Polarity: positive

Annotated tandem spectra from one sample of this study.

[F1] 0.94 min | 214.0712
Intense (30-100%) | 82.065 [C5H8N+], 125.024 [C6H5O3+], 168.066 [C8H10NO3+]
Moderate (5-30%) | 70.065 [C4H8N+], 72.081, 88.076, 116.071 [C5H10NO2+], 121.065 [C8H9O+], 126.027, 126.055 [C6H8NO2+], 130.050 [C5H8NO3+], 144.102, 150.055 [C8H8NO2+], 168.102, 169.069, 196.061 [C9H10NO4+], 196.098, 197.082
C9H12NO5+; most likely C9H11NO5 as [M+H]+. No structure assigned. Class: Carboxylic acids and derivatives.
Candidates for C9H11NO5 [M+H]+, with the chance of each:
- CC(NC(=O)c1ccc(CO)o1)C(=O)O (in silico) (0.11)
- something else (0.89)

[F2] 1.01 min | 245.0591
Intense (30-100%) | 142.032 [C6H8NOS+]
Moderate (5-30%) | 114.037 [C5H8NS+], 143.036, 170.027 [C7H8NO2S+], 199.054 [C8H11N2O2S+]
Faint (0-5%) | 80.050 [C5H6N+], 114.066, 245.059 [C9H13N2O4S+ precursor]
C9H13N2O4S+; most likely C9H12N2O4S as [M+H]+. No structure assigned. Class: Carboxylic acids and derivatives.
Candidates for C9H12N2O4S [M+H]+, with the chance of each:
- O=C(O)CNC(=O)C1CSC2CCC(=O)N21 (in silico) (0.10)
- O=C(O)CNC(=O)C12CCC(=O)N1CCS2 (in silico) (0.05)
- something else (0.85)

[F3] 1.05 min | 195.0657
Intense (30-100%) | 177.055 [C10H9O3+], 195.066 [C10H11O4+ precursor]
Moderate (5-30%) | 89.060, 107.049 [C7H7O+], 125.060 [C7H9O2+], 137.060 [C8H9O2+], 149.060 [C9H9O2+], 149.962, 153.055 [C8H9O3+], 154.086, 167.070 [C9H11O3+]
Faint (0-5%) | 55.018 [C3H3O+], 126.972, 131.049 [C9H7O+], 136.076, 172.978, 178.058, 179.082
C10H11O4+; most likely C10H10O4 as [M+H]+. No structure assigned.

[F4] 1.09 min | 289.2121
Intense (30-100%) | 81.034 [C5H5O+], 289.212 [C14H29N2O4+ precursor]
Moderate (5-30%) | 84.081 [C5H10N+], 90.977, 124.112 [C8H14N+], 126.022, 130.087 [C6H12NO2+], 142.123 [C8H16NO+], 149.060 [C9H9O2+], 187.145 [C9H19N2O2+], 205.155 [C9H21N2O3+], 261.055, 271.202 [C14H27N2O3+], 272.103
Faint (0-5%) | 74.060 [C3H8NO+], 146.060 [C9H8NO+], 169.134 [C9H17N2O+], 253.192 [C14H25N2O2+]
C14H29N2O4+; most likely C14H28N2O4 as [M+H]+. No structure assigned.

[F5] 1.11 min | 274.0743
Intense (30-100%) | 121.065 [C8H9O+], 126.022 [C2H8NO3S+], 149.060 [C9H9O2+]
Moderate (5-30%) | 72.081 [C4H10N+], 81.034 [C5H5O+], 107.049 [C7H7O+], 122.068, 150.063, 230.139
Faint (0-5%) | 108.011 [C2H6NO2S+]
C11H16NO5S+; most likely C11H15NO5S as [M+H]+. No structure assigned.
Candidates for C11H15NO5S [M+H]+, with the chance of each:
- O=C(CCc1cccc(O)c1)NCCS(=O)(=O)O (in silico) (0.19)
- something else (0.81)

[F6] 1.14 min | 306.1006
Intense (30-100%) | 174.059 [C7H12NO2S+], 306.100 [C12H20NO6S+ precursor]
Moderate (5-30%) | 70.065 [C4H8N+], 81.034 [C5H5O+], 86.060 [C4H8NO+], 105.001 [C3H5O2S+], 111.044 [C6H7O2+], 116.053 [C5H10NS+], 125.024 [C6H5O3+], 125.060 [C7H9O2+], 127.039 [C6H7O3+], 139.039 [C7H7O3+], 162.058 [C6H12NO2S+], 176.071 [C10H10NO2+], 260.095 [C11H18NO4S+], 264.054 [C9H14NO6S+], 278.106 [C11H20NO5S+], 288.090 [C12H18NO5S+]
Best ion formula, uncertain: C12H20NO6S+.

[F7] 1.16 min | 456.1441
Intense (30-100%) | 122.060 [C7H8NO+], 174.059 [C7H12NO2S+], 189.069, 194.082 [C10H12NO3+]
Moderate (5-30%) | 70.065 [C4H8N+], 91.889, 128.053 [C6H10NS+], 155.913, 160.043 [C6H10NO2S+], 175.062, 182.838, 191.085, 195.085, 264.729, 294.148, 295.260, 323.106 [C15H19N2O4S+], 349.086 [C16H17N2O5S+]
C19H26N3O8S+; most likely C19H25N3O8S as [M+H]+. No structure assigned. Class: Carboxylic acids and derivatives.
Candidates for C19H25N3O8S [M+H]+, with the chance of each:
- CC(O)C(=O)NC(C(=O)NC(C(=O)O)C1NC(C(=O)O)C(C)(C)S1)c1ccc(O)cc1 (in silico) (0.17)
- something else (0.83)

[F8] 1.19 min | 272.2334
Intense (30-100%) | 100.076 [C5H10NO+], 272.233 [C14H30N3O2+ precursor]
Moderate (5-30%) | 101.079, 121.065 [C8H9O+], 126.022, 149.060 [C9H9O2+], 156.138 [C9H18NO+], 255.207 [C14H27N2O2+]
C14H30N3O2+; most likely C14H29N3O2 as [M+H]+. No structure assigned.

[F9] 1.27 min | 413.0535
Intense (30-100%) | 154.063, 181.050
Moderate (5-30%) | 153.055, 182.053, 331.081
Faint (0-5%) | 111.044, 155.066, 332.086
No confident match or formula.

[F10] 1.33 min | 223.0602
Intense (30-100%) | 136.076, 137.024 [C7H5O3+], 155.975, 163.039 [C9H7O3+], 165.055 [C9H9O3+], 200.973
Moderate (5-30%) | 85.029 [C4H5O2+], 113.964, 137.965, 141.959, 149.060 [C9H9O2+], 156.982, 159.969, 161.107, 164.042, 177.055 [C10H9O3+], 177.957, 182.082
Ion formula C11H11O5+; adduct and structure open.

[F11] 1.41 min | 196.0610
Intense (30-100%) | 136.040 [C7H6NO2+], 154.050 [C7H8NO3+]
Moderate (5-30%) | 70.065, 89.060, 110.060 [C6H8NO+], 125.071, 126.055 [C6H8NO2+], 126.972, 131.951, 136.076, 149.962, 150.055 [C8H8NO2+], 151.075, 153.102, 172.978, 174.985, 178.050 [C9H8NO3+], 196.061 [C9H10NO4+ precursor]
C9H10NO4+; most likely C9H9NO4 as [M+H]+. No structure assigned.

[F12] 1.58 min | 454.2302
Intense (30-100%) | 70.065 [C4H8N+], 116.071 [C5H10NO2+], 213.124 [C10H17N2O3+]
Moderate (5-30%) | 84.045 [C4H6NO+], 86.060 [C4H8NO+], 101.071 [C4H9N2O+], 114.055 [C5H8NO2+], 214.128, 242.114 [C10H16N3O4+]
Ion formula C20H32N5O7+; adduct and structure open. Class: Polypeptides.

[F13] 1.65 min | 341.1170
Intense (30-100%) | 189.070 [C7H13N2O2S+], 323.106 [C15H19N2O4S+]
Moderate (5-30%) | 97.040 [C4H5N2O+], 107.049 [C7H7O+], 122.060 [C7H8NO+], 143.064 [C6H11N2S+], 160.043 [C6H10NO2S+], 163.086 [C9H11N2O+], 190.073, 229.064 [C9H13N2O3S+], 305.096 [C15H17N2O3S+], 324.108, 341.120 [C15H21N2O5S+ precursor]
Faint (0-5%) | 87.026 [C4H7S+], 126.038 [C6H8NS+], 295.111 [C14H19N2O3S+]
C15H21N2O5S+; most likely C15H20N2O5S as [M+H]+. No structure assigned.

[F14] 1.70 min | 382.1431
Intense (30-100%) | 122.060 [C7H8NO+], 164.071 [C9H10NO2+], 174.059 [C7H12NO2S+], 189.070, 191.086
Moderate (5-30%) | 100.039 [C4H6NO2+], 107.049 [C7H7O+], 128.053 [C6H10NS+], 160.043 [C6H10NO2S+], 175.062, 189.056 [C11H9O3+], 323.106 [C15H19N2O4S+], 382.143 [C17H24N3O5S+ precursor]
Faint (0-5%) | 146.064 [C6H12NOS+], 192.066 [C10H10NO3+], 223.156, 251.151
C17H24N3O5S+; most likely C17H23N3O5S as [M+H]+. No structure assigned. Class: Carboxylic acids and derivatives.
Candidates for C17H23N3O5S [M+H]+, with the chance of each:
- CC(=O)NC(C(=O)NCC1NC(C(=O)O)C(C)(C)S1)c1ccc(O)cc1 (in silico) (0.16)
- something else (0.84)

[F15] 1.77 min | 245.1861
Intense (30-100%) | 86.097 [C5H12N+]
Moderate (5-30%) | 156.081
Faint (0-5%) | 69.070
[M+H]+ of C12H24N2O3. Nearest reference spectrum Leucylleucine, CC(C)CC(N)C(=O)NC(CC(C)C)C(=O)O; the fit is partial, so an isomer is as likely. The isomer H-Leu-Ile-OH (CCC(C)C(NC(=O)C(N)CC(C)C)C(=O)O) fits about as well. Class: Organic acids and derivatives / Carboxylic acids and derivatives.

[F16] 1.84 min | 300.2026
Intense (30-100%) | 86.096, 89.060 [C4H9O2+], 133.086 [C6H13O3+], 197.129, 283.175 [C12H27O7+]
Moderate (5-30%) | 76.040, 81.034 [C5H5O+], 84.044, 90.063, 116.071, 129.066, 157.134, 177.112, 198.133, 225.124, 284.179
Faint (0-5%) | 70.065, 134.090
Ion formula C12H30NO7+; adduct and structure open.

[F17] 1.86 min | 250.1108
Intense (30-100%) | 122.027 [C3H8NO2S+], 164.038 [C5H10NO3S+]
Moderate (5-30%) | 69.070 [C5H9+], 76.022 [C2H6NS+], 118.032 [C4H8NOS+], 146.028 [C5H8NO2S+], 207.076, 233.092, 250.108
Faint (0-5%) | 86.097 [C5H12N+], 203.083, 205.098
C10H20NO4S+; most likely C10H19NO4S as [M+H]+. No structure assigned. Class: Carboxylic acids and derivatives.
Candidates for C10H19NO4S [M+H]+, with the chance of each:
- N-acetylfelinine*, CC(=O)NC(CSC(C)(C)CCO)C(=O)O (0.17)
- CC(=O)NC(CSCCC(C)(C)O)C(=O)O (0.04)
- something else (0.79)

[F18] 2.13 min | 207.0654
Intense (30-100%) | 121.029 [C7H5O2+], 133.065 [C9H9O+], 147.044 [C9H7O2+]
Moderate (5-30%) | 84.960, 85.028 [C4H5O2+], 91.887, 91.890, 119.049 [C8H7O+], 148.047, 149.060 [C9H9O2+], 161.060 [C10H9O2+], 162.055, 163.075 [C10H11O2+], 179.071 [C10H11O3+], 184.970, 189.055 [C11H9O3+], 190.087, 207.065 [C11H11O4+ precursor]
Ion formula C11H11O4+; adduct and structure open.

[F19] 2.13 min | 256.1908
Intense (30-100%) | 256.191 [C14H26NO3+ precursor]
Moderate (5-30%) | 107.049 [C7H7O+], 150.059, 163.123, 220.170 [C14H22NO+], 238.180 [C14H24NO2+]
Faint (0-5%) | 70.065 [C4H8N+], 72.081 [C4H10N+], 81.034 [C5H5O+], 84.081 [C5H10N+], 89.060, 91.890, 98.096 [C6H12N+], 177.092, 183.113, 211.144, 238.108, 239.149
Ion formula C14H26NO3+; adduct and structure open.

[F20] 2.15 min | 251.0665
Intense (30-100%) | 120.045 [C7H6NO+]
Moderate (5-30%) | 116.071, 121.048, 134.060 [C8H8NO+], 180.066 [C9H10NO3+], 191.046 [C9H7N2O3+], 233.056 [C11H9N2O4+]
Faint (0-5%) | 70.065, 86.097, 104.034 [C3H6NO3+], 206.081
C11H11N2O5+; most likely C11H10N2O5 as [M+H]+. No structure assigned.

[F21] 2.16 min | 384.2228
Intense (30-100%) | 69.034 [C4H5O+], 87.044 [C4H7O2+], 89.060 [C4H9O2+], 99.044 [C5H7O2+], 111.044 [C6H7O2+], 133.086 [C6H13O3+], 155.070 [C8H11O3+], 367.196 [C16H31O9+]
Moderate (5-30%) | 70.066, 72.081, 81.034 [C5H5O+], 83.049 [C5H7O+], 86.097, 129.055 [C6H9O3+], 160.043, 173.082 [C8H13O4+], 217.108, 368.201
Best ion formula, uncertain: C16H34NO9+.

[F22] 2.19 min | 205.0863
Intense (30-100%) | 109.065 [C7H9O+], 175.076 [C11H11O2+], 187.076 [C12H11O2+], 205.086 [C12H13O3+ precursor]
Moderate (5-30%) | 121.029 [C7H5O2+], 123.081 [C8H11O+], 129.070 [C10H9+], 131.086 [C10H11+], 133.065 [C9H9O+], 141.070 [C11H9+], 147.044 [C9H7O2+], 149.060 [C9H9O2+], 151.075 [C9H11O2+], 157.065 [C11H9O+], 159.080 [C11H11O+], 161.059 [C10H9O2+], 169.086, 176.079
Ion formula C12H13O3+; adduct and structure open.

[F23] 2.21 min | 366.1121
Intense (30-100%) | 160.043 [C6H10NO2S+]
Moderate (5-30%) | 113.035 [C4H5N2O2+], 114.037 [C5H8NS+], 161.046, 189.070, 207.077 [C10H11N2O3+], 323.106 [C15H19N2O4S+]
Faint (0-5%) | 86.097 [C5H12N+], 87.044 [C4H7O2+], 107.049 [C7H7O+], 281.149
C16H20N3O5S+; most likely C16H19N3O5S as [M+H]+. No structure assigned.
Candidates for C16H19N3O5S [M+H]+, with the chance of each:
- amoxicillin diketopiperazine, CC1(C)SC(C2NC(=O)C(c3ccc(O)cc3)NC2=O)NC1C(=O)O (0.36)
- Amoxicillin, CC1(C)SC2C(NC(=O)C(N)c3ccc(O)cc3)C(=O)N2C1C(=O)O (0.19)
- CC1(C(=O)O)CSC2C(NC(=O)C(N)c3ccc(O)cc3)C(=O)N2C1 (0.04)
- something else (0.41)

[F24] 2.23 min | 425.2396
Intense (30-100%) | 70.065 [C4H8N+], 213.124 [C10H17N2O3+]
Moderate (5-30%) | 72.081 [C4H10N+], 116.071 [C5H10NO2+], 214.127
Ion formula C20H33N4O6+; adduct and structure open. Class: Polypeptides.

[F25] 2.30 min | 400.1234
Intense (30-100%) | 70.065 [C4H8N+], 86.096 [C5H12N+], 103.039 [C4H7O3+], 132.102 [C6H14NO2+], 134.060 [C8H8NO+], 150.055 [C8H8NO2+], 178.050 [C9H8NO3+], 196.061 [C9H10NO4+], 238.071 [C11H12NO5+]
Moderate (5-30%) | 72.081 [C4H10N+], 84.044 [C4H6NO+], 122.060 [C7H8NO+], 132.045 [C8H6NO+], 179.034 [C9H7O4+], 182.045 [C8H8NO4+], 203.139, 220.061 [C11H10NO4+], 279.144
Ion formula C17H22NO10+; adduct and structure open.
Candidates, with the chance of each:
- CC(=O)OCC(OC(C)=O)C(OC(C)=O)C1OC(C(=O)O)=CC2OC(C)=NC21 as [M+H]+ (0.26)
- CC(=O)NC1C(O)C=C(C(=O)O)OC1C(OC(C)=O)C(COC(C)=O)OC(C)=O as [M+H-H2O]+ (0.13)
- something else (0.61)

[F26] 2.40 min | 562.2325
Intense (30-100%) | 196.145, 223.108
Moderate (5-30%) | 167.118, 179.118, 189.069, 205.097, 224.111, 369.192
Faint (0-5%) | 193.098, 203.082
Not annotated.

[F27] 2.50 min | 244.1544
Intense (30-100%) | 81.070 [C6H9+], 86.097 [C5H12N+], 118.086 [C5H12NO2+], 180.102 [C10H14NO2+], 199.087, 226.144 [C12H20NO3+], 244.154 [C12H22NO4+ precursor]
Moderate (5-30%) | 72.045 [C3H6NO+], 72.081 [C4H10N+], 80.050 [C5H6N+], 109.065 [C7H9O+], 127.076 [C7H11O2+], 132.102 [C6H14NO2+], 138.092 [C8H12NO+], 181.105, 198.077, 198.113 [C10H16NO3+], 227.081
Ion formula C12H22NO4+; adduct and structure open.

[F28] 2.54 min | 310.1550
Intense (30-100%) | 186.092 [C12H12NO+], 200.107 [C13H14NO+], 310.155 [C18H20N3O2+ precursor]
Moderate (5-30%) | 187.095, 228.102 [C14H14NO2+]
Faint (0-5%) | 96.044 [C5H6NO+], 201.111, 229.105
C18H20N3O2+; most likely C18H19N3O2 as [M+H]+. No structure assigned. Class: Indoles and derivatives.
Candidates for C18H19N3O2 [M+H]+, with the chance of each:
- Cc1nccn1CC1CCc2c(c3cccc(O)c3n2C)C1=O (0.27)
- Cc1nccn1CC1CCc2c(c3ccc(O)cc3n2C)C1=O (0.13)
- Cc1nccn1CC1CCc2c(c3cc(O)ccc3n2C)C1=O (0.10)
- something else (0.50)

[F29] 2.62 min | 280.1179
Intense (30-100%) | 86.097 [C5H12N+], 123.044 [C7H7O2+], 191.071 [C11H11O3+]
Moderate (5-30%) | 72.045 [C3H6NO+], 86.060 [C4H8NO+], 90.055 [C3H8NO2+], 98.060 [C5H8NO+], 120.081 [C8H10N+], 124.048, 145.065 [C10H9O+], 147.044 [C9H7O2+], 149.060 [C9H9O2+], 163.075 [C10H11O2+], 166.086 [C9H12NO2+], 192.074, 262.107 [C14H16NO4+], 263.092 [C14H15O5+], 280.118 [C14H18NO5+ precursor]
Ion formula C14H18NO5+; adduct and structure open.
